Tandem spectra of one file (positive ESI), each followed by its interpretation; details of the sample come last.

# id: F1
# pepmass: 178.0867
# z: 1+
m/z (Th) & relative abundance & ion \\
95.0492 & 4 & C6H7O+ loss of C4H5NO \\
95.0858 & 3 & C7H11+ loss of C3HNO2 \\
97.0650 & 17 & C6H9O+ loss of C4H3NO \\
113.0961 & 3 &  \\
119.0494 & 7 & C8H7O+ loss of C2H5NO \\
122.0604 & 3 & C7H8NO+ loss of C3H4O \\
128.9510 & 7 &  \\
135.9453 & 3 &  \\
136.0759 & 8 & C8H10NO+ loss of C2H2O \\
137.0599 & 3 & C8H9O2+ loss of C2H3N \\
141.0913 & 12 &  \\
146.9615 & 7 &  \\
147.0441 & 3 & C9H7O2+ loss of CH5N \\
150.0553 & 35 & C8H8NO2+ loss of C2H4 \\
151.0590 & 4 &  \\
160.0756 & 4 & C10H10NO+ loss of H2O \\
161.0603 & 4 & C10H9O2+ loss of NH3 \\
178.0866 & 100 & C10H12NO2+ (precursor) \\
Annotation: Ion formula C10H12NO2+; adduct and structure open. (p = 0.99). RT = 0.8 min

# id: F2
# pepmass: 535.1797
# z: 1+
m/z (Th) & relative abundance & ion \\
90.0550 & 2 &  \\
97.0294 & 2 & C5H5O2+ \\
140.0681 & 4 &  \\
175.0368 & 29 & C8H8NaO3+ \\
176.0396 & 2 &  \\
185.0420 & 2 & C6H10NaO5+ \\
211.1446 & 3 &  \\
322.2672 & 3 &  \\
373.1254 & 9 & C18H22NaO7+ loss of C6H10O5 \\
485.8093 & 2 &  \\
535.1793 & 100 & C24H32NaO12+ (precursor) \\
Annotation: Ion formula C24H32NaO12+; adduct and structure open. (p = 0.91). RT = 1.3 min

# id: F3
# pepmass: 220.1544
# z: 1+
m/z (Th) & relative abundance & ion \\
69.0703 & 13 & C5H9+ loss of C5H13NO4 \\
87.0442 & 27 & C4H7O2+ loss of C6H15NO2 \\
90.9768 & 15 &  \\
93.0698 & 17 & C7H9+ loss of C3H13NO4 \\
97.0648 & 16 & C6H9O+ loss of C4H13NO3 \\
111.0806 & 19 & C7H11O+ loss of C3H11NO3 \\
121.0651 & 21 & C8H9O+ loss of C2H13NO3 \\
125.0599 & 11 & C7H9O2+ loss of C3H13NO2 \\
139.0756 & 100 & C8H11O2+ loss of C2H11NO2 \\
141.0552 & 36 &  \\
149.0599 & 12 &  \\
157.0863 & 22 & C8H13O3+ loss of C2H9NO \\
167.0707 & 67 &  \\
174.1123 & 12 & C8H16NO3+ loss of C2H6O \\
185.0813 & 88 &  \\
192.0689 & 24 &  \\
203.0233 & 13 &  \\
203.0909 & 11 &  \\
Annotation: Ion C10H22NO4+, likely [M+NH4]+ of C10H18O4; structure open. (p = 0.91). RT = 0.8 min

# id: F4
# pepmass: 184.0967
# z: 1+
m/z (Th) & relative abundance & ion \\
85.0286 & 22 & C4H5O2+ loss of C5H9NO \\
87.0442 & 38 & C4H7O2+ loss of C5H7NO \\
93.0701 & 17 & C7H9+ loss of C2H5NO3 \\
95.0493 & 20 & C6H7O+ loss of C3H7NO2 \\
98.0602 & 100 & C5H8NO+ loss of C4H6O2 \\
99.0442 & 21 & C5H7O2+ loss of C4H7NO \\
109.0650 & 14 & C7H9O+ loss of C2H5NO2 \\
113.9639 & 35 &  \\
121.0650 & 36 & C8H9O+ loss of CH5NO2 \\
123.0806 & 17 & C8H11O+ loss of CH3NO2 \\
125.0600 & 27 & C7H9O2+ loss of C2H5NO \\
131.9745 & 14 &  \\
138.0915 & 44 & C8H12NO+ loss of CH2O2 \\
139.0756 & 16 & C8H11O2+ loss of CH3NO \\
149.0600 & 22 & C9H9O2+ loss of H2O + NH3 \\
166.0864 & 77 & C9H12NO2+ loss of H2O \\
167.0705 & 14 & C9H11O3+ loss of NH3 \\
184.0971 & 36 & C9H14NO3+ (precursor) \\
Annotation: Ion formula C9H14NO3+; adduct and structure open. (p = 1.00). RT = 0.7 min

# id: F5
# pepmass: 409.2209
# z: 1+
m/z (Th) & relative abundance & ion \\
83.0492 & 1 & C5H7O+ \\
85.0650 & 1 & C5H9O+ \\
87.0442 & 2 & C4H7O2+ \\
89.0598 & 3 & C4H9O2+ \\
95.0492 & 1 & C6H7O+ \\
99.0442 & 2 & C5H7O2+ \\
107.0492 & 1 & C7H7O+ \\
107.0856 & 1 & C8H11+ \\
109.0649 & 2 & C7H9O+ \\
123.0442 & 1 & C7H7O2+ \\
123.0807 & 1 & C8H11O+ \\
125.0962 & 2 & C8H13O+ \\
133.0860 & 1 & C6H13O3+ \\
148.0759 & 2 &  \\
373.1994 & 1 &  \\
391.2104 & 11 & C20H32NaO6+ loss of H2O \\
392.2132 & 3 &  \\
409.2209 & 100 & C20H34NaO7+ (precursor) \\
Annotation: Ion C20H34NaO7+, likely [M+Na]+ of C20H34O7; structure open. (p = 0.91). RT = 2.3 min

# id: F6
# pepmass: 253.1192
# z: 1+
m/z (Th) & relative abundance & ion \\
59.0497 & 3 & C3H7O+ loss of C9H10N2O3 \\
69.0703 & 9 & C5H9+ loss of C7H8N2O4 \\
71.0496 & 6 & C4H7O+ loss of C8H10N2O3 \\
73.0653 & 7 & C4H9O+ loss of C8H8N2O3 \\
83.0494 & 10 & C5H7O+ loss of C7H10N2O3 \\
87.0441 & 5 & C4H7O2+ loss of C8H10N2O2 \\
97.0650 & 16 & C6H9O+ loss of C6H8N2O3 \\
99.0443 & 3 & C5H7O2+ loss of C7H10N2O2 \\
101.0600 & 3 & C5H9O2+ loss of C7H8N2O2 \\
116.9666 & 3 &  \\
121.0399 & 4 & C6H5N2O+ loss of C6H12O3 \\
139.0504 & 61 & C6H7N2O2+ loss of C6H10O2 \\
162.0915 & 9 & C10H12NO+ loss of C2H5NO3 \\
166.0868 & 4 & C9H12NO2+ loss of C3H5NO2 \\
177.0664 & 3 & C9H9N2O2+ loss of C3H8O2 \\
190.0873 & 4 & C11H12NO2+ loss of CH5NO2 \\
235.1091 & 4 & C12H15N2O3+ loss of H2O \\
253.1191 & 100 & C12H17N2O4+ (precursor) \\
Annotation: Ion C12H17N2O4+, likely [M+H]+ of C12H16N2O4; structure open. (p = 0.71). RT = 0.6 min

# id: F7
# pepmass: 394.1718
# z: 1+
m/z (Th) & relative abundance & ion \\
85.0287 & 12 & C4H5O2+ \\
97.0284 & 5 & C5H5O2+ \\
109.0652 & 7 & C7H9O+ \\
119.0494 & 15 & C8H7O+ \\
127.0390 & 7 & C6H7O3+ \\
133.0286 & 5 & C8H5O2+ \\
135.0442 & 7 & C8H7O2+ \\
137.0600 & 54 & C8H9O2+ \\
147.0442 & 60 & C9H7O2+ \\
148.0473 & 6 &  \\
149.0594 & 5 & C9H9O2+ \\
151.0755 & 5 & C9H11O2+ \\
165.0548 & 37 & C9H9O3+ \\
167.0706 & 24 & C9H11O3+ \\
179.0705 & 94 & C10H11O3+ \\
180.0740 & 10 &  \\
197.0811 & 100 & C10H13O4+ loss of C6H15NO6 \\
198.0862 & 9 &  \\
Annotation: Ion C16H28NO10+, likely [M+NH4]+ of C16H24O10; structure open. (p = 0.98). RT = 0.4 min.
Ranked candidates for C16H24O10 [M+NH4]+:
- Guaiacylglycerol 2-glucoside, COc1cc(C(O)C(CO)OC2OC(CO)C(O)C(O)C2O)ccc1O: 0.06
- COc1cc(C(O)C(O)CO)ccc1OC1OC(CO)C(O)C(O)C1O: 0.06
- not listed: 0.88

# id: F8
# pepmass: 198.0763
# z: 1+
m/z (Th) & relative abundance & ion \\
70.0655 & 2 & C4H8N+ loss of C5H4O4 \\
85.0285 & 1 & C4H5O2+ loss of C5H7NO2 \\
109.0650 & 1 & C7H9O+ loss of C2H3NO3 \\
112.0870 & 2 &  \\
126.0551 & 15 & C6H8NO2+ loss of C3H4O2 \\
127.0586 & 1 &  \\
137.0599 & 2 & C8H9O2+ loss of CH3NO2 \\
140.0708 & 2 & C7H10NO2+ loss of C2H2O2 \\
147.0443 & 1 &  \\
152.0709 & 3 & C8H10NO2+ loss of CH2O2 \\
174.9911 & 1 &  \\
181.0497 & 1 & C9H9O4+ loss of NH3 \\
181.0978 & 2 &  \\
198.0762 & 100 & C9H12NO4+ (precursor) \\
Annotation: Ion formula C9H12NO4+; adduct and structure open. (p = 1.00). RT = 0.4 min

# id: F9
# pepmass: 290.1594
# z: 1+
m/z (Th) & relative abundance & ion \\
98.0965 & 64 & C6H12N+ loss of C7H12O6 \\
99.0442 & 23 & C5H7O2+ loss of C8H17NO4 \\
101.0598 & 13 & C5H9O2+ loss of C8H15NO4 \\
116.1071 & 18 & C6H14NO+ loss of C7H10O5 \\
123.0443 & 13 & C7H7O2+ loss of C6H17NO4 \\
123.0807 & 16 & C8H11O+ loss of C5H13NO5 \\
139.0392 & 19 & C7H7O3+ loss of C6H17NO3 \\
144.1020 & 48 & C7H14NO2+ loss of C6H10O4 \\
153.0913 & 18 & C9H13O2+ loss of C4H11NO4 \\
165.0919 & 11 & C10H13O2+ loss of C3H11NO4 \\
183.1017 & 38 & C10H15O3+ loss of C3H9NO3 \\
195.1013 & 12 & C11H15O3+ loss of C2H9NO3 \\
209.1536 & 15 &  \\
237.1125 & 16 & C13H17O4+ loss of 2 H2O + NH3 \\
244.1545 & 100 & C12H22NO4+ loss of CH2O2 \\
245.1573 & 14 &  \\
255.1229 & 13 & C13H19O5+ loss of H2O + NH3 \\
290.1601 & 11 & C13H24NO6+ (precursor) \\
Annotation: Ion C13H24NO6+, likely [M+H]+ of C13H23NO6; structure open. (p = 0.92). RT = 1.8 min

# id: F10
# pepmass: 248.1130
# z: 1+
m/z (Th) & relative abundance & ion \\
56.0501 & 22 & C3H6N+ loss of C7H12O6 \\
73.0288 & 8 & C3H5O2+ loss of C7H13NO4 \\
74.0604 & 28 & C3H8NO+ loss of C7H10O5 \\
101.0599 & 7 & C5H9O2+ loss of C5H9NO4 \\
102.0552 & 100 & C4H8NO2+ loss of C6H10O4 \\
103.0585 & 5 &  \\
202.1077 & 32 & C9H16NO4+ loss of CH2O2 \\
248.1115 & 6 & C10H18NO6+ (precursor) \\
Annotation: Ion formula probably C10H18NO6+. Likely class: Carboxylic acids and derivatives. (p = 0.69). RT = 0.6 min

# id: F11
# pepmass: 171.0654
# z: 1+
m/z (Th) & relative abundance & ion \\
65.0391 & 5 & C5H5+ loss of C3H6O4 \\
83.0494 & 6 & C5H7O+ loss of C3H4O3 \\
111.0443 & 50 & C6H7O2+ loss of C2H4O2 \\
139.0393 & 100 & C7H7O3+ loss of CH4O \\
140.0426 & 9 &  \\
148.9774 & 5 &  \\
155.0342 & 9 &  \\
171.0657 & 11 & C8H11O4+ (precursor) \\
Annotation: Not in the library, but it fragments like 2,6-Dimethoxy-4-methylphenol (COc1cc(C)cc(OC)c1O) offset by +1.9793 = +O -CH2. Ion C8H11O4+, neutral C8H10O4. Treat the relationship as a lead only. RT = 1.0 min

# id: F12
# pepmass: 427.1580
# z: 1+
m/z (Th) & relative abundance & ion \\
83.0493 & 3 & C5H7O+ \\
133.0649 & 2 & C9H9O+ \\
137.0600 & 7 & C8H9O2+ \\
140.0683 & 8 &  \\
185.0421 & 3 & C6H10NaO5+ \\
189.0523 & 7 & C9H10NaO3+ \\
190.0590 & 1 &  \\
203.0703 & 1 & C12H11O3+ \\
225.1104 & 10 & C10H18NaO4+ \\
265.1049 & 24 & C12H18NaO5+ loss of C6H10O5 \\
266.1080 & 3 &  \\
352.1137 & 3 &  \\
427.1582 & 100 & C18H28NaO10+ (precursor) \\
Annotation: Ion C18H28NaO10+, likely [M+Na]+ of C18H28O10; structure open. (p = 0.95). RT = 1.4 min

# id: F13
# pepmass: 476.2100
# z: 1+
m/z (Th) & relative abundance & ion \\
85.0287 & 7 & C4H5O2+ \\
95.0493 & 9 & C6H7O+ \\
102.0915 & 9 &  \\
111.0443 & 13 & C6H7O2+ \\
123.0807 & 40 & C8H11O+ \\
151.0393 & 16 & C8H7O3+ \\
171.1174 & 16 & C13H15+ \\
189.1276 & 7 & C13H17O+ \\
199.1120 & 73 & C14H15O+ \\
200.1156 & 9 &  \\
215.1079 & 14 & C14H15O2+ \\
217.1228 & 56 & C14H17O2+ \\
218.1262 & 9 &  \\
261.1122 & 100 & C15H17O4+ \\
262.1151 & 18 &  \\
279.1229 & 12 & C15H19O5+ loss of C6H15NO6 \\
441.3331 & 6 &  \\
Annotation: Ion C21H34NO11+, likely [M+NH4]+ of C21H30O11; structure open. (p = 0.97). RT = 1.6 min.
Ranked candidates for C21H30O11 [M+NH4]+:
- CC(C=CC1(O)C2(C)CC(OC3OC(CO)C(O)C(O)C3O)CC1(C)C(=O)O2)=CC(=O)O: 0.15
- CC(C=CC1(O)C2(C)CC(OCC3OC(O)C(O)C(O)C3O)CC1(C)C(=O)O2)=CC(=O)O: 0.10
- CC1C(OC2OC(CO)C(O)C(O)C2O)CCC2(C)C(O)c3ccoc3C(O)(C(=O)O)C12: 0.06
- not listed: 0.69

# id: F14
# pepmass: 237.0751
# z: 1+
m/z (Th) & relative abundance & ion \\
87.0443 & 72 & C4H7O2+ loss of C8H6O3 \\
95.0493 & 22 & C6H7O+ loss of C6H6O4 \\
99.0440 & 23 & C5H7O2+ loss of C7H6O3 \\
107.0854 & 14 & C8H11+ loss of C4H2O5 \\
109.0651 & 16 & C7H9O+ loss of C5H4O4 \\
125.0964 & 19 &  \\
131.0494 & 11 & C9H7O+ loss of C3H6O4 \\
137.0598 & 12 & C8H9O2+ loss of C4H4O3 \\
143.1065 & 11 &  \\
149.0966 & 12 & C10H13O+ loss of C2O4 \\
151.0394 & 100 & C8H7O3+ loss of C4H6O2 \\
163.0754 & 15 & C10H11O2+ loss of C2H2O3 \\
187.0392 & 13 & C11H7O3+ loss of CH6O2 \\
191.0710 & 33 & C11H11O3+ loss of CH2O2 \\
191.1068 & 12 &  \\
219.0659 & 48 & C12H11O4+ loss of H2O \\
221.0814 & 14 &  \\
237.0741 & 45 & C12H13O5+ (precursor) \\
Annotation: Ion C12H13O5+, likely [M+H]+ of C12H12O5; structure open. (p = 0.71). RT = 1.5 min

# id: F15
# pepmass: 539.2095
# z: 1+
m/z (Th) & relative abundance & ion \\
84.0446 & 20 & C4H6NO+ \\
108.0444 & 13 & C6H6NO+ \\
126.0551 & 100 & C6H8NO2+ \\
138.0552 & 22 & C7H8NO2+ \\
168.0658 & 56 & C8H10NO3+ \\
169.0692 & 7 &  \\
228.0871 & 12 & C10H14NO5+ \\
318.1183 & 35 & C13H20NO8+ \\
Annotation: Ion C21H35N2O14+, likely [M+H]+ of C21H34N2O14; structure open. Likely class: Organooxygen compounds. (p = 0.99). RT = 0.6 min.
Ranked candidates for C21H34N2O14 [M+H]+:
- (DAG)(NAM)-None, CC(=O)NC1C(OC2C(CO)OC(O)C(NC(C)=O)C2OC(C)C(=O)O)OC(COC(C)=O)C(O)C1O: 0.12
- CC(=O)NC1C(O)OC(CO)C(OC2OC(COC(C)=O)C(O)C(OC(C)C(=O)O)C2NC(C)=O)C1O (in silico): 0.08
- (NAG)(DAM)-None, CC(=O)NC1C(OC2C(COC(C)=O)OC(O)C(NC(C)=O)C2OC(C)C(=O)O)OC(CO)C(O)C1O: 0.05
- not listed: 0.75

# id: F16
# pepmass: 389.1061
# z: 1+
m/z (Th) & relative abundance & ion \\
102.0542 & 2 &  \\
140.0686 & 7 &  \\
163.0754 & 2 & C10H11O2+ \\
223.0632 & 2 &  \\
257.0637 & 2 & C9H14NaO7+ loss of C5H8O4 \\
290.2514 & 2 &  \\
329.0871 & 13 & C14H17O9+ loss of H5NaO2 \\
348.0969 & 2 &  \\
389.1063 & 100 & C14H22NaO11+ (precursor) \\
Annotation: Ion C14H22NaO11+, likely [M+Na]+ of C14H22O11; structure open. This ion alone may not settle the call. (p = 0.92). RT = 1.3 min

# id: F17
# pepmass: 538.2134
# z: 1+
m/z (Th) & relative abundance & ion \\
54.0764 & 5 &  \\
54.9999 & 4 &  \\
85.0287 & 9 & C4H5O2+ \\
103.0390 & 8 & C4H7O3+ \\
127.0394 & 28 & C6H7O3+ \\
137.0602 & 29 & C8H9O2+ \\
145.0496 & 9 & C6H9O4+ \\
165.0544 & 40 & C9H9O3+ \\
197.0811 & 100 & C10H13O4+ \\
198.0845 & 7 &  \\
303.0865 & 6 &  \\
313.1870 & 6 & C13H29O8+ \\
447.3447 & 6 &  \\
Annotation: Ion C22H36NO14+, likely [M+NH4]+ of C22H32O14; structure open. (p = 0.99). RT = 1.2 min

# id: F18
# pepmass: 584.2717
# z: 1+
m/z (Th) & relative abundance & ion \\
71.0495 & 4 & C4H7O+ \\
85.0286 & 5 & C4H5O2+ \\
151.0393 & 4 & C8H7O3+ \\
181.0496 & 8 & C9H9O4+ \\
219.1020 & 5 & C13H15O3+ \\
233.1174 & 8 & C14H17O3+ \\
249.1122 & 100 & C14H17O4+ \\
250.1155 & 14 &  \\
267.1566 & 6 &  \\
323.1468 & 9 &  \\
Annotation: Ion C28H42NO12+, likely [M+NH4]+ of C28H38O12; structure open. (p = 0.97). RT = 2.1 min.
Ranked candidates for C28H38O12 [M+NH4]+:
- COc1cc(C2c3c(cc(OC)c(O)c3OC)CC(OC)C2COC2OC(C)C(O)C(O)C2O)cc(OC)c1O (in silico): 0.15
- COc1cc(C2c3c(cc(OC)c(O)c3OC)CC(CO)C2COC2OC(C)C(O)C(O)C2O)cc(OC)c1O: 0.12
- COc1cc(C2c3cc(OC)c(O)c(OC)c3CC(CO)C2COC2OC(C)C(O)C(O)C2O)cc(OC)c1O: 0.05
- COc1cc(C2c3c(cc(OC)c(O)c3OC)CC(COC3OC(C)C(O)C(O)C3O)C2CO)cc(OC)c1O: 0.03
- not listed: 0.65

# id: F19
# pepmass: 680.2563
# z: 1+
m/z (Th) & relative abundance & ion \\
137.0599 & 23 & C8H9O2+ \\
151.0392 & 15 & C8H7O3+ \\
155.0705 & 4 & C8H11O3+ \\
167.0705 & 7 & C9H11O3+ \\
181.0498 & 100 & C9H9O4+ \\
182.0533 & 8 &  \\
199.0602 & 10 & C9H11O5+ \\
325.0919 & 6 & C15H17O8+ \\
343.1031 & 7 & C15H19O9+ \\
Annotation: Ion C32H42NO15+, likely [M+NH4]+ of C32H38O15; structure open. (p = 0.98). RT = 2.1 min

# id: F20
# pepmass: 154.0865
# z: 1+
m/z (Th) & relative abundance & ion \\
67.0547 & 17 & C5H7+ loss of C3H5NO2 \\
81.0701 & 21 & C6H9+ loss of C2H3NO2 \\
85.0651 & 14 & C5H9O+ loss of C3H3NO \\
87.0442 & 25 & C4H7O2+ loss of C4H5N \\
93.0700 & 18 & C7H9+ loss of CH3NO2 \\
94.0653 & 61 & C6H8N+ loss of C2H4O2 \\
95.0493 & 31 & C6H7O+ loss of C2H5NO \\
95.0857 & 25 & C7H11+ loss of CHNO2 \\
97.0650 & 45 & C6H9O+ loss of C2H3NO \\
99.0442 & 31 & C5H7O2+ loss of C3H5N \\
109.0650 & 32 & C7H9O+ loss of CH3NO \\
109.1013 & 15 &  \\
111.0443 & 14 & C6H7O2+ loss of C2H5N \\
112.0759 & 100 & C6H10NO+ loss of C2H2O \\
113.0599 & 17 & C6H9O2+ loss of C2H3N \\
113.9639 & 16 &  \\
137.0600 & 12 & C8H9O2+ loss of NH3 \\
154.0864 & 39 & C8H12NO2+ (precursor) \\
Annotation: Ion formula C8H12NO2+; adduct and structure open. (p = 0.99). RT = 1.1 min

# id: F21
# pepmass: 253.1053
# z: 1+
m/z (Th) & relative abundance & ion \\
59.0497 & 5 & C3H7O+ loss of C8H11NaO4 \\
71.0495 & 10 & C4H7O+ loss of C7H11NaO4 \\
81.0701 & 6 & C6H9+ loss of C5H9NaO5 \\
83.0493 & 16 & C5H7O+ loss of C6H11NaO4 \\
85.0649 & 3 & C5H9O+ loss of C6H9NaO4 \\
87.0443 & 36 & C4H7O2+ loss of C7H11NaO3 \\
93.0698 & 5 & C7H9+ loss of C4H9NaO5 \\
95.0493 & 9 & C6H7O+ loss of C5H11NaO4 \\
95.0858 & 3 & C7H11+ loss of C4H7NaO5 \\
99.0443 & 8 & C5H7O2+ loss of C6H11NaO3 \\
101.0596 & 6 & C5H9O2+ loss of C6H9NaO3 \\
109.0649 & 7 & C7H9O+ loss of C4H9NaO4 \\
123.0806 & 5 & C8H11O+ loss of C3H7NaO4 \\
125.0596 & 3 & C7H9O2+ loss of C4H9NaO3 \\
141.0914 & 5 & C8H13O2+ loss of C3H5NaO3 \\
184.0979 & 5 &  \\
235.0955 & 6 & C11H16NaO4+ loss of H2O \\
253.1049 & 100 & C11H18NaO5+ (precursor) \\
Annotation: Ion C11H18NaO5+, likely [M+Na]+ of C11H18O5; structure open. (p = 0.96). RT = 1.4 min

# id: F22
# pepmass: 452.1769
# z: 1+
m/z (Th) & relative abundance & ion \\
57.0341 & 12 & C3H5O+ \\
69.0339 & 15 & C4H5O+ \\
73.0288 & 19 & C3H5O2+ \\
85.0286 & 46 & C4H5O2+ \\
97.0285 & 31 & C5H5O2+ \\
109.0285 & 41 & C6H5O2+ \\
115.0392 & 23 & C5H7O3+ \\
127.0389 & 15 & C6H7O3+ \\
133.0496 & 32 & C5H9O4+ \\
141.0547 & 100 & C7H9O3+ \\
142.0584 & 8 &  \\
145.0497 & 22 & C6H9O4+ \\
153.0550 & 7 & C8H9O3+ \\
177.0548 & 15 & C10H9O3+ \\
193.0498 & 10 & C10H9O4+ \\
207.0657 & 8 & C11H11O4+ \\
237.0761 & 10 & C12H13O5+ \\
271.1184 & 8 & C13H19O6+ loss of C5H11NO6 \\
Annotation: Ion C18H30NO12+, likely [M+NH4]+ of C18H26O12; structure open. Likely class: Organooxygen compounds. (p = 0.97). RT = 0.5 min.
Ranked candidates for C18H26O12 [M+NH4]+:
- COc1cc(OC2OC(COC3OCC(O)C(O)C3O)C(O)C(O)C2O)ccc1O: 0.30
- Capparoside a, COc1cc(O)ccc1OC1OC(COC2OCC(O)C(O)C2O)C(O)C(O)C1O: 0.11
- not listed: 0.59

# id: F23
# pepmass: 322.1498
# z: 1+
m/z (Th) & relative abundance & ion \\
86.0965 & 32 & C5H12N+ \\
98.0964 & 6 & C6H12N+ \\
99.0442 & 5 & C5H7O2+ \\
111.0440 & 12 & C6H7O2+ \\
119.0340 & 15 & C4H7O4+ \\
130.0862 & 10 & C6H12NO2+ loss of C7H12O6 \\
147.0652 & 14 & C6H11O4+ loss of C7H13NO4 \\
172.0605 & 5 & C7H10NO4+ loss of C6H14O4 \\
210.1124 & 10 & C11H16NO3+ loss of C2H8O5 \\
240.1228 & 27 & C12H18NO4+ loss of CH6O4 \\
258.1338 & 100 & C12H20NO5+ loss of CH2O2 + H2O \\
259.1375 & 16 &  \\
276.1440 & 53 & C12H22NO6+ loss of CH2O2 \\
286.1282 & 65 & C13H20NO6+ loss of 2 H2O \\
287.1313 & 13 &  \\
304.1392 & 70 & C13H22NO7+ loss of H2O \\
305.1436 & 6 &  \\
322.1527 & 21 & C13H24NO8+ (precursor) \\
Annotation: Ion C13H24NO8+, likely [M+H]+ of C13H23NO8; structure open. Likely class: Carboxylic acids and derivatives. (p = 0.96). RT = 0.6 min

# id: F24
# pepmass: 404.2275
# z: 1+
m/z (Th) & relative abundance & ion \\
85.0286 & 11 & C4H5O2+ \\
87.0442 & 26 & C4H7O2+ \\
89.0598 & 17 & C4H9O2+ \\
95.0856 & 37 & C7H11+ \\
103.0390 & 19 & C4H7O3+ \\
113.0597 & 16 & C6H9O2+ \\
119.0857 & 11 & C9H11+ \\
123.0805 & 29 & C8H11O+ \\
123.1168 & 12 & C9H15+ \\
133.0860 & 10 & C6H13O3+ \\
135.1170 & 17 & C10H15+ \\
147.1170 & 20 & C11H15+ \\
149.0962 & 26 & C10H13O+ \\
161.1328 & 13 & C12H17+ \\
163.1118 & 12 & C11H15O+ \\
189.1275 & 33 & C13H17O+ \\
207.1382 & 100 & C13H19O2+ loss of C6H15NO6 \\
208.1417 & 15 &  \\
Annotation: Ion C19H34NO8+, likely [M+NH4]+ of C19H30O8; structure open. (p = 0.95). RT = 1.8 min

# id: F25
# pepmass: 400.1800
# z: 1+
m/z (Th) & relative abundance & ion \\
85.0286 & 57 & C4H5O2+ \\
87.0444 & 4 & C4H7O2+ \\
97.0286 & 17 & C5H5O2+ \\
99.0443 & 6 & C5H7O2+ \\
101.0597 & 4 & C5H9O2+ \\
103.0392 & 67 & C4H7O3+ \\
109.0285 & 11 & C6H5O2+ \\
127.0392 & 100 & C6H7O3+ \\
129.0545 & 5 & C6H9O3+ \\
140.0686 & 52 &  \\
145.0499 & 61 & C6H9O4+ \\
163.0603 & 50 & C6H11O5+ \\
213.1105 & 10 &  \\
271.0804 & 5 & C12H15O7+ loss of C3H15NO4 \\
307.1030 & 6 & C12H19O9+ loss of C3H11NO2 \\
Annotation: Ion C15H30NO11+, likely [M+NH4]+ of C15H26O11; structure open. (p = 0.96). RT = 1.1 min.
Ranked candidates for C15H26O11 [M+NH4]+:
- C=CCOC1OC(CO)C(OC2OC(CO)C(O)C(O)C2O)C(O)C1O: 0.06
- CC(CO)OC1OC(COC(=O)CC(C)(O)CC(=O)O)C(O)C(O)C1O (in silico): 0.05
- C=CCOC1OC(COC2OC(CO)C(O)C(O)C2O)C(O)C(O)C1O: 0.05
- not listed: 0.84

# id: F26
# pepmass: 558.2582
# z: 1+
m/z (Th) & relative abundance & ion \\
131.0493 & 5 & C9H7O+ \\
137.0599 & 16 & C8H9O2+ \\
151.0393 & 8 & C8H7O3+ \\
151.0756 & 14 & C9H11O2+ \\
155.0705 & 5 & C8H11O3+ \\
161.0599 & 9 & C10H9O2+ \\
163.0756 & 16 & C10H11O2+ \\
181.0498 & 100 & C9H9O4+ \\
181.0850 & 12 & C10H13O3+ \\
182.0531 & 9 &  \\
189.0912 & 14 & C12H13O2+ \\
193.0861 & 6 & C11H13O3+ \\
199.0602 & 7 & C9H11O5+ \\
207.1019 & 17 & C12H15O3+ \\
287.1274 & 6 & C17H19O4+ \\
313.1428 & 5 &  \\
325.0916 & 5 & C15H17O8+ \\
331.1541 & 7 & C19H23O5+ \\
Annotation: Ion C26H40NO12+, likely [M+NH4]+ of C26H36O12; structure open. (p = 0.96). RT = 2.0 min

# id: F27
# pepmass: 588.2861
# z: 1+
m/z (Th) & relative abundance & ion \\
85.0286 & 16 & C4H5O2+ \\
121.1013 & 16 & C9H13+ \\
153.0911 & 11 & C9H13O2+ \\
161.0600 & 15 & C10H9O2+ \\
163.1119 & 35 & C11H15O+ \\
167.0705 & 50 & C9H11O3+ \\
181.0870 & 9 & C10H13O3+ \\
181.1225 & 79 & C11H17O2+ \\
189.0912 & 24 & C12H13O2+ \\
191.1069 & 28 & C12H15O2+ \\
207.1018 & 38 & C12H15O3+ \\
209.0828 & 9 &  \\
209.1175 & 44 & C12H17O3+ \\
227.1281 & 100 & C12H19O4+ \\
228.1315 & 11 &  \\
245.1386 & 53 & C12H21O5+ \\
263.1489 & 67 & C12H23O6+ \\
361.1656 & 9 &  \\
Annotation: Ion formula C24H46NO15+; adduct and structure open. (p = 0.93). RT = 1.9 min

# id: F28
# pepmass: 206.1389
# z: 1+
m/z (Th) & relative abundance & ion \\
58.0656 & 14 & C3H8N+ loss of C6H12O4 \\
69.0704 & 6 & C5H9+ loss of C4H11NO4 \\
74.0239 & 10 & C2H4NO2+ loss of C7H16O2 \\
76.0760 & 100 & C3H10NO+ loss of C6H10O3 \\
81.0702 & 11 & C6H9+ loss of C3H11NO4 \\
83.0494 & 15 & C5H7O+ loss of C4H13NO3 \\
93.0701 & 6 & C7H9+ loss of C2H11NO4 \\
95.0493 & 20 & C6H7O+ loss of C3H13NO3 \\
102.0551 & 22 & C4H8NO2+ loss of C5H12O2 \\
111.0806 & 35 & C7H11O+ loss of C2H9NO3 \\
113.0598 & 56 & C6H9O2+ loss of C3H11NO2 \\
125.0598 & 20 & C7H9O2+ loss of C2H11NO2 \\
153.0912 & 41 & C9H13O2+ loss of 2 H2O + NH3 \\
170.1179 & 16 & C9H16NO2+ loss of 2 H2O \\
171.0654 & 32 &  \\
171.1019 & 17 & C9H15O3+ loss of H2O + NH3 \\
188.1283 & 35 & C9H18NO3+ loss of H2O \\
206.1385 & 66 & C9H20NO4+ (precursor) \\
Annotation: Ion formula C9H20NO4+; adduct and structure open. (p = 1.00). RT = 0.6 min

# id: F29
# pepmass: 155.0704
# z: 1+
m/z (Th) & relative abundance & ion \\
55.0184 & 9 & C3H3O+ loss of C5H8O2 \\
67.0547 & 60 & C5H7+ loss of C3H4O3 \\
79.0545 & 9 & C6H7+ loss of C2H4O3 \\
81.0701 & 95 & C6H9+ loss of C2H2O3 \\
83.0494 & 26 & C5H7O+ loss of C3H4O2 \\
85.0286 & 13 & C4H5O2+ loss of C4H6O \\
85.0650 & 7 &  \\
91.0544 & 8 & C7H7+ loss of CH2O2 + H2O \\
93.0700 & 8 & C7H9+ loss of CH2O3 \\
95.0493 & 55 & C6H7O+ loss of C2H4O2 \\
99.0442 & 11 & C5H7O2+ loss of C3H4O \\
109.0650 & 58 & C7H9O+ loss of CH2O2 \\
111.0442 & 100 & C6H7O2+ loss of C2H4O \\
112.0474 & 7 &  \\
127.0755 & 20 &  \\
129.0547 & 14 & C6H9O3+ loss of C2H2 \\
137.0599 & 30 & C8H9O2+ loss of H2O \\
155.0705 & 46 & C8H11O3+ (precursor) \\
Annotation: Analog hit: Monomethyl glutaric acid | COC(=O)CCCC(=O)O | [M+H-H2O]+ | delta +26.0157 | +C2H2. That gives C8H11O3+. The scaffold is a hypothesis. RT = 1.3 min

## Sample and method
Sample origin: Homo sapiens
Acquired on: Q Exactive
Sample metadata: material: arm skin swab; time: day 6; extract: ethanol-water (9:1); method: C18 reverse phase, positive ESI, Q Exactive
